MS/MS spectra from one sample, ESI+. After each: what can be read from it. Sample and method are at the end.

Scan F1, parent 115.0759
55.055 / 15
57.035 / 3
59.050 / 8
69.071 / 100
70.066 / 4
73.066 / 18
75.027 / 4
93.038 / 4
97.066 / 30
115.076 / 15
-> Ion C6H11O2+, likely [M+H]+ of C6H10O2; structure open. Observed at 16.8 min.
Peak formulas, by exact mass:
- 115.076 C6H11O2+ (precursor)
- 97.066 C6H9O+ (loss of H2O)
- 73.066 C4H9O+ (loss of C2H2O)
- 69.071 C5H9+ (loss of CH2O2)
- 59.050 C3H7O+ (loss of C3H4O)
- 55.055 C4H7+ (loss of C2H4O2)

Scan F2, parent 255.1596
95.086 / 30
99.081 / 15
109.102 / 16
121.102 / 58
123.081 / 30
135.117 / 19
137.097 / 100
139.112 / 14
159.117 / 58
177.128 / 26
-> Ion formula C14H23O4+; adduct and structure open. Observed at 16.8 min.
Peak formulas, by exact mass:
- 177.128 C12H17O+ (loss of C2H6O3)
- 159.117 C12H15+ (loss of C2H8O4)
- 139.112 C9H15O+ (loss of C5H8O3)
- 137.097 C9H13O+ (loss of C5H10O3)
- 135.117 C10H15+ (loss of C4H8O4)
- 123.081 C8H11O+ (loss of C6H12O3)
- 121.102 C9H13+ (loss of C5H10O4)
- 109.102 C8H13+ (loss of C6H10O4)
- 99.081 C6H11O+ (loss of C8H12O3)
- 95.086 C7H11+ (loss of C7H12O4)

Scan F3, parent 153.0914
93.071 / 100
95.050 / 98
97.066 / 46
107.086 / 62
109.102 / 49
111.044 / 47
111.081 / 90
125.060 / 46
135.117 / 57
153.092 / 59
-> Ion formula C9H13O2+; adduct and structure open. Observed at 16.7 min.
Peak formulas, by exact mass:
- 153.092 C9H13O2+ (precursor)
- 125.060 C7H9O2+ (loss of C2H4)
- 111.081 C7H11O+ (loss of C2H2O)
- 111.044 C6H7O2+ (loss of C3H6)
- 109.102 C8H13+ (loss of CO2)
- 107.086 C8H11+ (loss of CH2O2)
- 97.066 C6H9O+ (loss of C3H4O)
- 95.050 C6H7O+ (loss of C3H6O)
- 93.071 C7H9+ (loss of C2H4O2)

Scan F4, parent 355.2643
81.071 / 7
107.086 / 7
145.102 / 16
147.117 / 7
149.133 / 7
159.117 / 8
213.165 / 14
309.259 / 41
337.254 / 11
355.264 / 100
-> Ion formula C24H35O2+; adduct and structure open. May be an in-source fragment. Observed at 16.7 min.
Peak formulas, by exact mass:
- 355.264 C24H35O2+ (precursor)
- 337.254 C24H33O+ (loss of H2O)
- 309.259 C23H33+ (loss of CH2O2)
- 213.165 C16H21+ (loss of C8H14O2)
- 159.117 C12H15+ (loss of C12H20O2)
- 149.133 C11H17+
- 147.117 C11H15+
- 145.102 C11H13+
- 107.086 C8H11+
- 81.071 C6H9+

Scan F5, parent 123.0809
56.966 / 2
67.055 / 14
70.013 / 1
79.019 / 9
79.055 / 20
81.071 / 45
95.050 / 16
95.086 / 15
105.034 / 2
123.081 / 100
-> Ion formula C8H11O+; adduct and structure open. Observed at 16.6 min.
Peak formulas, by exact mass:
- 123.081 C8H11O+ (precursor)
- 95.086 C7H11+ (loss of CO)
- 95.050 C6H7O+ (loss of C2H4)
- 81.071 C6H9+ (loss of C2H2O)
- 79.055 C6H7+ (loss of C2H4O)
- 79.019 C5H3O+ (loss of C3H8)
- 67.055 C5H7+ (loss of C3H4O)

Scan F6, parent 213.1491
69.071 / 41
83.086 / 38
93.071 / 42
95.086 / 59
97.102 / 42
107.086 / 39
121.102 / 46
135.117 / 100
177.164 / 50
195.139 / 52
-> Ion formula C12H21O3+; adduct and structure open. Observed at 16.5 min.
Peak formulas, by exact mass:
- 195.139 C12H19O2+ (loss of H2O)
- 135.117 C10H15+ (loss of C2H6O3)
- 121.102 C9H13+ (loss of C3H8O3)
- 107.086 C8H11+ (loss of C4H10O3)
- 97.102 C7H13+ (loss of C5H8O3)
- 95.086 C7H11+ (loss of C5H10O3)
- 93.071 C7H9+ (loss of C5H12O3)
- 83.086 C6H11+ (loss of C6H10O3)
- 69.071 C5H9+ (loss of C7H12O3)

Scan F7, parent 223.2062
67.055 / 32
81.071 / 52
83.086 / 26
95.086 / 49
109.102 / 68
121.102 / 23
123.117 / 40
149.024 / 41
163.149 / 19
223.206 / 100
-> Ion formula C15H27O+; adduct and structure open. Observed at 16.7 min.
Peak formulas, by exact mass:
- 223.206 C15H27O+ (precursor)
- 163.149 C12H19+ (loss of C3H8O)
- 123.117 C9H15+ (loss of C6H12O)
- 121.102 C9H13+ (loss of C6H14O)
- 109.102 C8H13+ (loss of C7H14O)
- 95.086 C7H11+ (loss of C8H16O)
- 83.086 C6H11+ (loss of C9H16O)
- 81.071 C6H9+ (loss of C9H18O)
- 67.055 C5H7+ (loss of C10H20O)

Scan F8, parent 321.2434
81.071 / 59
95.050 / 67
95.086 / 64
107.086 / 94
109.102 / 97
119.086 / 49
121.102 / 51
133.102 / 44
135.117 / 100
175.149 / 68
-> Ion formula C20H33O3+; adduct and structure open. Observed at 16.7 min.
Peak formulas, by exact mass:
- 175.149 C13H19+ (loss of C7H14O3)
- 135.117 C10H15+ (loss of C10H18O3)
- 133.102 C10H13+ (loss of C10H20O3)
- 121.102 C9H13+
- 119.086 C9H11+
- 109.102 C8H13+
- 107.086 C8H11+
- 95.086 C7H11+
- 95.050 C6H7O+
- 81.071 C6H9+

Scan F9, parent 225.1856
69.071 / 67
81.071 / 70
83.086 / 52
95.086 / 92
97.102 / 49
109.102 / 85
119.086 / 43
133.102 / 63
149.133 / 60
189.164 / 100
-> Ion formula C14H25O2+; adduct and structure open. Observed at 16.6 min.
Peak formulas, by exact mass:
- 189.164 C14H21+ (loss of 2 H2O)
- 149.133 C11H17+ (loss of C3H8O2)
- 119.086 C9H11+ (loss of C5H14O2)
- 109.102 C8H13+ (loss of C6H12O2)
- 97.102 C7H13+ (loss of C7H12O2)
- 95.086 C7H11+ (loss of C7H14O2)
- 83.086 C6H11+ (loss of C8H14O2)
- 81.071 C6H9+ (loss of C8H16O2)
- 69.071 C5H9+ (loss of C9H16O2)

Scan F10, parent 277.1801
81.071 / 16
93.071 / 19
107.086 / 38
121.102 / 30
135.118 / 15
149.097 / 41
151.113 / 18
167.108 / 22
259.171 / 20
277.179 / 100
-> Unassigned. Observed at 16.7 min.

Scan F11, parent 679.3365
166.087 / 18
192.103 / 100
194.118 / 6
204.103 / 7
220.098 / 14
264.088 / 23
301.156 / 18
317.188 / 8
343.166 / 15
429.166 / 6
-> Unassigned. Observed at 16.7 min.

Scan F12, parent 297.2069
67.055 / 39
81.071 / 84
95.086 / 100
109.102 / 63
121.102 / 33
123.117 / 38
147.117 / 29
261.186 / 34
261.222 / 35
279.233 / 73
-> Ion formula C17H29O4+; adduct and structure open. Observed at 16.5 min.
Peak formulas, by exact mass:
- 261.186 C17H25O2+ (loss of 2 H2O)
- 147.117 C11H15+ (loss of C6H14O4)
- 123.117 C9H15+ (loss of C8H14O4)
- 121.102 C9H13+ (loss of C8H16O4)
- 109.102 C8H13+ (loss of C9H16O4)
- 95.086 C7H11+
- 81.071 C6H9+
- 67.055 C5H7+

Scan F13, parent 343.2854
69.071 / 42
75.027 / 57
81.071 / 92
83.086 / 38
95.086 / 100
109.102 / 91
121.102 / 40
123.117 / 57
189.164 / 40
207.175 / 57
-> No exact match. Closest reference: FA 20:2 ([M+H]+ 309.2788), shifted by +34.0055 (+H2O2). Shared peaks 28, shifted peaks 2. Likely C20H38O4, observed as [M+H]+. The formula is firmer than the structure. Observed at 16.6 min.
Peak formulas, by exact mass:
- 123.117 C9H15+
- 121.102 C9H13+
- 109.102 C8H13+
- 95.086 C7H11+
- 83.086 C6H11+
- 81.071 C6H9+

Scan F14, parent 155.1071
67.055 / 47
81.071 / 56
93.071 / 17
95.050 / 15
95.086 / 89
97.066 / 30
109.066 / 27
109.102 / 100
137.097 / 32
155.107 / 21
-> Ion formula C9H15O2+; adduct and structure open. Observed at 16.7 min.
Peak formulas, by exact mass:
- 155.107 C9H15O2+ (precursor)
- 137.097 C9H13O+ (loss of H2O)
- 109.102 C8H13+ (loss of CH2O2)
- 109.066 C7H9O+ (loss of C2H6O)
- 97.066 C6H9O+ (loss of C3H6O)
- 95.086 C7H11+ (loss of C2H4O2)
- 95.050 C6H7O+ (loss of C3H8O)
- 93.071 C7H9+ (loss of C2H6O2)
- 81.071 C6H9+ (loss of C3H6O2)
- 67.055 C5H7+ (loss of C4H8O2)

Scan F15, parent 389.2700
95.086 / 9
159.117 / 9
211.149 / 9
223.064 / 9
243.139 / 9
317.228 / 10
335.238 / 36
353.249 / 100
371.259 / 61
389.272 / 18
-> Ion formula C24H37O4+; adduct and structure open. Observed at 16.6 min.
Peak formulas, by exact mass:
- 389.272 C24H37O4+ (precursor)
- 371.259 C24H35O3+ (loss of H2O)
- 353.249 C24H33O2+ (loss of 2 H2O)
- 335.238 C24H31O+ (loss of 3 H2O)
- 317.228 C24H29+ (loss of H8O4)
- 243.139 C16H19O2+ (loss of C8H18O2)
- 211.149 C16H19+ (loss of C8H18O4)
- 159.117 C12H15+
- 95.086 C7H11+

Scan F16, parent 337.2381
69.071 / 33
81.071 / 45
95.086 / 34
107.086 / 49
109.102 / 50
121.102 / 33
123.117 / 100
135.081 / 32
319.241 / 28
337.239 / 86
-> Ion formula C20H33O4+; adduct and structure open. Observed at 16.7 min.
Peak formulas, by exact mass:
- 337.239 C20H33O4+ (precursor)
- 135.081 C9H11O+
- 123.117 C9H15+
- 121.102 C9H13+
- 109.102 C8H13+
- 107.086 C8H11+
- 95.086 C7H11+
- 81.071 C6H9+
- 69.071 C5H9+

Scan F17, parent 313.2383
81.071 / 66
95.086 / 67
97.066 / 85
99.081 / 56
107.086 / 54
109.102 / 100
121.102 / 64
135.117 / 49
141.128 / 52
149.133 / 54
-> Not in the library, but it fragments like FA 18:3;O offset by +18.0106 = +H2O. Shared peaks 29, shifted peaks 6. Ion formula C18H33O4+. Most simply water added: a hydrated form, or a less dehydrated ion of the same compound, position undetermined. The link is tentative. Observed at 16.7 min.
Peak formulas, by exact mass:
- 149.133 C11H17+ (loss of C7H16O4)
- 141.128 C9H17O+ (loss of C9H16O3)
- 135.117 C10H15+ (loss of C8H18O4)
- 121.102 C9H13+ (loss of C9H20O4)
- 109.102 C8H13+
- 107.086 C8H11+
- 99.081 C6H11O+
- 97.066 C6H9O+
- 95.086 C7H11+
- 81.071 C6H9+

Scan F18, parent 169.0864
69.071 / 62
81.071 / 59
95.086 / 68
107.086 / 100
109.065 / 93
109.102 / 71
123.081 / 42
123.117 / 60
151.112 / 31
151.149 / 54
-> Ion C9H13O3+, likely [M+H]+ of C9H12O3; structure open. Observed at 16.6 min.
Peak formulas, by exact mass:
- 123.081 C8H11O+ (loss of CH2O2)
- 109.065 C7H9O+ (loss of C2H4O2)
- 107.086 C8H11+ (loss of CH2O3)
- 95.086 C7H11+ (loss of C2H2O3)
- 81.071 C6H9+ (loss of C3H4O3)
- 69.071 C5H9+ (loss of C4H4O3)

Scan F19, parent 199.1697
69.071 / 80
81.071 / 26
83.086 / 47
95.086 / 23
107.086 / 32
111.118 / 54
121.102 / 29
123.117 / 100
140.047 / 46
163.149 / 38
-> Ion formula C12H23O2+; adduct and structure open. Observed at 16.8 min.
Peak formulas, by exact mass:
- 163.149 C12H19+ (loss of 2 H2O)
- 123.117 C9H15+ (loss of C3H8O2)
- 121.102 C9H13+ (loss of C3H10O2)
- 111.118 C8H15+ (loss of C4H8O2)
- 107.086 C8H11+ (loss of C4H12O2)
- 95.086 C7H11+ (loss of C5H12O2)
- 83.086 C6H11+ (loss of C6H12O2)
- 81.071 C6H9+ (loss of C6H14O2)
- 69.071 C5H9+ (loss of C7H14O2)

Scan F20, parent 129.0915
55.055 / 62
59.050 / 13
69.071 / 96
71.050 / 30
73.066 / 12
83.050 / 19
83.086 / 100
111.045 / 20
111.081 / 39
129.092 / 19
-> Ion C7H13O2+, likely [M+H]+ of C7H12O2; structure open. Observed at 16.8 min.
Peak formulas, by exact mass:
- 129.092 C7H13O2+ (precursor)
- 111.081 C7H11O+ (loss of H2O)
- 83.086 C6H11+ (loss of CH2O2)
- 83.050 C5H7O+ (loss of C2H6O)
- 73.066 C4H9O+ (loss of C3H4O)
- 71.050 C4H7O+ (loss of C3H6O)
- 69.071 C5H9+ (loss of C2H4O2)
- 59.050 C3H7O+ (loss of C4H6O)
- 55.055 C4H7+ (loss of C3H6O2)

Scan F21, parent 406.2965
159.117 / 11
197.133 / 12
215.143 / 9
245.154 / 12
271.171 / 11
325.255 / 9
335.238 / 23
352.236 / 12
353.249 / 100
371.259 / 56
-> Ion formula C24H40NO4+; adduct and structure open. Observed at 16.7 min.
Peak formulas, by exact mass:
- 371.259 C24H35O3+ (loss of H2O + NH3)
- 353.249 C24H33O2+ (loss of 2 H2O + NH3)
- 335.238 C24H31O+ (loss of H9NO3)
- 325.255 C23H33O+ (loss of CH7NO3)
- 245.154 C16H21O2+ (loss of C8H19NO2)
- 215.143 C15H19O+ (loss of C9H21NO3)
- 197.133 C15H17+
- 159.117 C12H15+

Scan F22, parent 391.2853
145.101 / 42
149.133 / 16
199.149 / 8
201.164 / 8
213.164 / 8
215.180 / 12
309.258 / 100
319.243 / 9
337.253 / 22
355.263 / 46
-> C24H38O4, seen as [M+H]+. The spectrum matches 12-Ketolithocholic acid, CC(CCC(=O)O)C1CCC2C3CCC4CC(O)CCC4(C)C3CC(=O)C12C (MSI level 2). Observed at 16.7 min.
Peak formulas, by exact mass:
- 355.263 C24H35O2+ (loss of 2 H2O)
- 337.253 C24H33O+ (loss of 3 H2O)
- 319.243 C24H31+ (loss of H8O4)
- 309.258 C23H33+ (loss of CH6O4)
- 215.180 C16H23+ (loss of C8H16O4)
- 213.164 C16H21+ (loss of C8H18O4)
- 201.164 C15H21+ (loss of C9H18O4)
- 199.149 C15H19+ (loss of C9H20O4)
- 149.133 C11H17+
- 145.101 C11H13+

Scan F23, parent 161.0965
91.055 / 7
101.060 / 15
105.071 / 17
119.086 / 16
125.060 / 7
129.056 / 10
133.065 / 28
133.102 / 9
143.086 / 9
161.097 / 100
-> Ion formula C11H13O+; adduct and structure open. May be an in-source fragment. Observed at 16.6 min.
Peak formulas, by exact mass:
- 161.097 C11H13O+ (precursor)
- 143.086 C11H11+ (loss of H2O)
- 133.102 C10H13+ (loss of CO)
- 133.065 C9H9O+ (loss of C2H4)
- 119.086 C9H11+ (loss of C2H2O)
- 105.071 C8H9+ (loss of C3H4O)
- 91.055 C7H7+ (loss of C4H6O)

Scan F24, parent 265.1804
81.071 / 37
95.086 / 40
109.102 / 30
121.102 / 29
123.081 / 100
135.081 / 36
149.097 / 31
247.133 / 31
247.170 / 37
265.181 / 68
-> Ion formula C16H25O3+; adduct and structure open. Observed at 16.6 min.
Peak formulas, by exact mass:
- 265.181 C16H25O3+ (precursor)
- 247.170 C16H23O2+ (loss of H2O)
- 149.097 C10H13O+ (loss of C6H12O2)
- 135.081 C9H11O+ (loss of C7H14O2)
- 123.081 C8H11O+ (loss of C8H14O2)
- 121.102 C9H13+ (loss of C7H12O3)
- 109.102 C8H13+ (loss of C8H12O3)
- 95.086 C7H11+ (loss of C9H14O3)
- 81.071 C6H9+ (loss of C10H16O3)

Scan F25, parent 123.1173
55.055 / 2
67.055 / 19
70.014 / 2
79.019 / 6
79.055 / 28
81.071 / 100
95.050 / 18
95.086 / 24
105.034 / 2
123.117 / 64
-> Ion formula C9H15+; adduct and structure open. Observed at 16.7 min.
Peak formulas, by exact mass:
- 123.117 C9H15+ (precursor)
- 95.086 C7H11+ (loss of C2H4)
- 81.071 C6H9+ (loss of C3H6)
- 79.055 C6H7+ (loss of C3H8)
- 67.055 C5H7+ (loss of C4H8)

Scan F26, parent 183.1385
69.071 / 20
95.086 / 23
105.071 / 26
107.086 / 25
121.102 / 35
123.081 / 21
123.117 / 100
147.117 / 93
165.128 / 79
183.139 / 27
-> Ion formula C11H19O2+; adduct and structure open. Observed at 16.7 min.
Peak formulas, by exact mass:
- 183.139 C11H19O2+ (precursor)
- 165.128 C11H17O+ (loss of H2O)
- 147.117 C11H15+ (loss of 2 H2O)
- 123.117 C9H15+ (loss of C2H4O2)
- 123.081 C8H11O+ (loss of C3H8O)
- 121.102 C9H13+ (loss of C2H6O2)
- 107.086 C8H11+ (loss of C3H8O2)
- 105.071 C8H9+ (loss of C3H10O2)
- 95.086 C7H11+ (loss of C4H8O2)
- 69.071 C5H9+ (loss of C6H10O2)

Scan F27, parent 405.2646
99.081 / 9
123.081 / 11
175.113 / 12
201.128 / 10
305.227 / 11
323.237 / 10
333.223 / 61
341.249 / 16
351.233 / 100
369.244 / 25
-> Ion C24H37O5+, likely [M+H]+ of C24H36O5; structure open. Likely class: Steroids and steroid derivatives. Observed at 16.7 min.
Peak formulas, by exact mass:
- 369.244 C24H33O3+ (loss of 2 H2O)
- 351.233 C24H31O2+ (loss of 3 H2O)
- 341.249 C23H33O2+ (loss of CH2O2 + H2O)
- 333.223 C24H29O+ (loss of H8O4)
- 323.237 C23H31O+ (loss of CH6O4)
- 305.227 C23H29+ (loss of CH8O5)
- 201.128 C14H17O+
- 175.113 C12H15O+
- 123.081 C8H11O+
- 99.081 C6H11O+
Possible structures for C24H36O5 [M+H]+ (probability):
- 6,7-diketolithocholic acid, CC(CCC(=O)O)C1CCC2C3C(=O)C(=O)C4CC(O)CCC4(C)C3CCC12C 7%
- 2beta,3beta-Dihydroxy-6-oxo-5alpha-chol-7-en-24-oic acid, CC(CCC(=O)O)C1CCC2C3=CC(=O)C4CC(O)C(O)CC4(C)C3CCC21C 4%
- none of these 89%

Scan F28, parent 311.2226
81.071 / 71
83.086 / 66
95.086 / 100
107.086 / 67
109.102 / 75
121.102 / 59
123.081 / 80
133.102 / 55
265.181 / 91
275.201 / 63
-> Ion formula C18H31O4+; adduct and structure open. Observed at 16.7 min.
Peak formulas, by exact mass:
- 275.201 C18H27O2+ (loss of 2 H2O)
- 265.181 C16H25O3+ (loss of C2H6O)
- 133.102 C10H13+ (loss of C8H18O4)
- 123.081 C8H11O+ (loss of C10H20O3)
- 121.102 C9H13+ (loss of C9H18O4)
- 109.102 C8H13+
- 107.086 C8H11+
- 95.086 C7H11+
- 83.086 C6H11+
- 81.071 C6H9+

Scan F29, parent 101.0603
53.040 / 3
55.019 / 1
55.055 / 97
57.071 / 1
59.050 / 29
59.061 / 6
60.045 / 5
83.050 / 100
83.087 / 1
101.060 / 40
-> Ion formula C5H9O2+; adduct and structure open. Observed at 16.6 min.
Peak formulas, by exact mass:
- 101.060 C5H9O2+ (precursor)
- 83.050 C5H7O+ (loss of H2O)
- 59.050 C3H7O+ (loss of C2H2O)
- 55.055 C4H7+ (loss of CH2O2)

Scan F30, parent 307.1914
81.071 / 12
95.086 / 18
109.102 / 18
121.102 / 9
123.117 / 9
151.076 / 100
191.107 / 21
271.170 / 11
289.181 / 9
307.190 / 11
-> Ion C18H27O4+, likely [M+H]+ of C18H26O4; structure open. Observed at 16.7 min.
Peak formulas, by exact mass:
- 307.190 C18H27O4+ (precursor)
- 289.181 C18H25O3+ (loss of H2O)
- 271.170 C18H23O2+ (loss of 2 H2O)
- 191.107 C12H15O2+ (loss of C6H12O2)
- 151.076 C9H11O2+ (loss of C9H16O2)
- 123.117 C9H15+ (loss of C9H12O4)
- 121.102 C9H13+ (loss of C9H14O4)
- 109.102 C8H13+ (loss of C10H14O4)
- 95.086 C7H11+
- 81.071 C6H9+
Possible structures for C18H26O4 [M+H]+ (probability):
- 5'-Carboxy-gamma-chromanol, Cc1c(O)cc2c(c1C)OC(C)(CCCC(C)C(=O)O)CC2 36%
- none of these 64%

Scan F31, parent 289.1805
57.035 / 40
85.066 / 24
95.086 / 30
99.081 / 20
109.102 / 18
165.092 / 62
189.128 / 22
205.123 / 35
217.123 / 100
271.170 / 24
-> Ion formula C18H25O3+; adduct and structure open. Observed at 16.7 min.
Peak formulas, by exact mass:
- 271.170 C18H23O2+ (loss of H2O)
- 217.123 C14H17O2+ (loss of C4H8O)
- 205.123 C13H17O2+ (loss of C5H8O)
- 189.128 C13H17O+ (loss of C5H8O2)
- 165.092 C10H13O2+ (loss of C8H12O)
- 109.102 C8H13+ (loss of C10H12O3)
- 99.081 C6H11O+ (loss of C12H14O2)
- 95.086 C7H11+ (loss of C11H14O3)
- 85.066 C5H9O+
- 57.035 C3H5O+

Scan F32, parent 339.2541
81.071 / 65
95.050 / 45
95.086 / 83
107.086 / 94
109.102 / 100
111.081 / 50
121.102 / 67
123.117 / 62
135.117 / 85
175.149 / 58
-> Ion C20H35O4+, likely [M+H]+ of C20H34O4; structure open. Observed at 16.7 min.
Peak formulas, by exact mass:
- 175.149 C13H19+ (loss of C7H16O4)
- 135.117 C10H15+
- 123.117 C9H15+
- 121.102 C9H13+
- 111.081 C7H11O+
- 109.102 C8H13+
- 107.086 C8H11+
- 95.086 C7H11+
- 95.050 C6H7O+
- 81.071 C6H9+

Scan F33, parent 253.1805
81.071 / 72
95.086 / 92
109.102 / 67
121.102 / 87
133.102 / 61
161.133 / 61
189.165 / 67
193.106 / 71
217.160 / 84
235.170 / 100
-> Ion C15H25O3+, likely [M+H]+ of C15H24O3; structure open. Observed at 16.6 min.
Peak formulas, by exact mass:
- 235.170 C15H23O2+ (loss of H2O)
- 217.160 C15H21O+ (loss of 2 H2O)
- 189.165 C14H21+ (loss of CH2O2 + H2O)
- 161.133 C12H17+ (loss of C3H8O3)
- 133.102 C10H13+ (loss of C5H12O3)
- 121.102 C9H13+ (loss of C6H12O3)
- 109.102 C8H13+ (loss of C7H12O3)
- 95.086 C7H11+ (loss of C8H14O3)
- 81.071 C6H9+ (loss of C9H16O3)

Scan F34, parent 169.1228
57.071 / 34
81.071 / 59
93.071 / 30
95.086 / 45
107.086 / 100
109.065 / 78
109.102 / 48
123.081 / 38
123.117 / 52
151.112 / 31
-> Ion formula C10H17O2+; adduct and structure open. Observed at 16.8 min.
Peak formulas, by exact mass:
- 151.112 C10H15O+ (loss of H2O)
- 123.117 C9H15+ (loss of CH2O2)
- 123.081 C8H11O+ (loss of C2H6O)
- 109.102 C8H13+ (loss of C2H4O2)
- 109.065 C7H9O+ (loss of C3H8O)
- 107.086 C8H11+ (loss of C2H6O2)
- 95.086 C7H11+ (loss of C3H6O2)
- 93.071 C7H9+ (loss of C3H8O2)
- 81.071 C6H9+ (loss of C4H8O2)
- 57.071 C4H9+ (loss of C6H8O2)

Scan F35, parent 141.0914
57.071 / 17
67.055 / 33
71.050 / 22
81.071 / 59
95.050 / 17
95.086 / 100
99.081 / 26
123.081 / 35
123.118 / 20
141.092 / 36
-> Ion formula C8H13O2+; adduct and structure open. Observed at 16.6 min.
Peak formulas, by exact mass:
- 141.092 C8H13O2+ (precursor)
- 123.081 C8H11O+ (loss of H2O)
- 99.081 C6H11O+ (loss of C2H2O)
- 95.086 C7H11+ (loss of CH2O2)
- 95.050 C6H7O+ (loss of C2H6O)
- 81.071 C6H9+ (loss of C2H4O2)
- 71.050 C4H7O+ (loss of C4H6O)
- 67.055 C5H7+ (loss of C3H6O2)
- 57.071 C4H9+ (loss of C4H4O2)

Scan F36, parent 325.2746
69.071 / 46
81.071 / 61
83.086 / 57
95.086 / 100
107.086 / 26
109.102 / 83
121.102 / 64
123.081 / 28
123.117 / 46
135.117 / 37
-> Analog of FA 20:3; mass difference +18.0106, +H2O. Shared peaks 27, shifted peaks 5. That gives C20H37O3+. The scaffold is a hypothesis. Observed at 16.6 min.
Peak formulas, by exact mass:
- 135.117 C10H15+ (loss of C10H22O3)
- 123.117 C9H15+
- 123.081 C8H11O+
- 121.102 C9H13+
- 109.102 C8H13+
- 107.086 C8H11+
- 95.086 C7H11+
- 83.086 C6H11+
- 81.071 C6H9+
- 69.071 C5H9+

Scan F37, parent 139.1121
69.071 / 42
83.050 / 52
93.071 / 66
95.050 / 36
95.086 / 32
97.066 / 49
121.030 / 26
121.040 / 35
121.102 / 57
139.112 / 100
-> Ion formula C9H15O+; adduct and structure open. Observed at 16.7 min.
Peak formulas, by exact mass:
- 139.112 C9H15O+ (precursor)
- 121.102 C9H13+ (loss of H2O)
- 97.066 C6H9O+ (loss of C3H6)
- 95.086 C7H11+ (loss of C2H4O)
- 95.050 C6H7O+ (loss of C3H8)
- 93.071 C7H9+ (loss of C2H6O)
- 83.050 C5H7O+ (loss of C4H8)
- 69.071 C5H9+ (loss of C4H6O)

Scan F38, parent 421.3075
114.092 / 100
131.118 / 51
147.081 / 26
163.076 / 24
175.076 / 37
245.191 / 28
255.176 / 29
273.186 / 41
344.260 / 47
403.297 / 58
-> Tentative composition C24H41N2O4+. Observed at 16.6 min.
Peak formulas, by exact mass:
- 403.297 C24H39N2O3+ (loss of H2O)
- 344.260 C22H34NO2+ (loss of C2H7NO2)
- 273.186 C18H25O2+ (loss of C6H16N2O2)
- 245.191 C17H25O+ (loss of C7H16N2O3)
- 175.076 C11H11O2+
- 163.076 C10H11O2+
- 147.081 C10H11O+
- 131.118 C6H15N2O+
- 114.092 C6H12NO+

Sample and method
Species: Mus musculus
Instrument: Q-Exactive
Study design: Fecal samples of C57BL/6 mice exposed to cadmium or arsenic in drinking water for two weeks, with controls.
Method: nanoLC Q-Exactive positive DDA
Time: 2 weeks exposure
Material: feces
Medium: drinking water
Strain: C57BL/6
Data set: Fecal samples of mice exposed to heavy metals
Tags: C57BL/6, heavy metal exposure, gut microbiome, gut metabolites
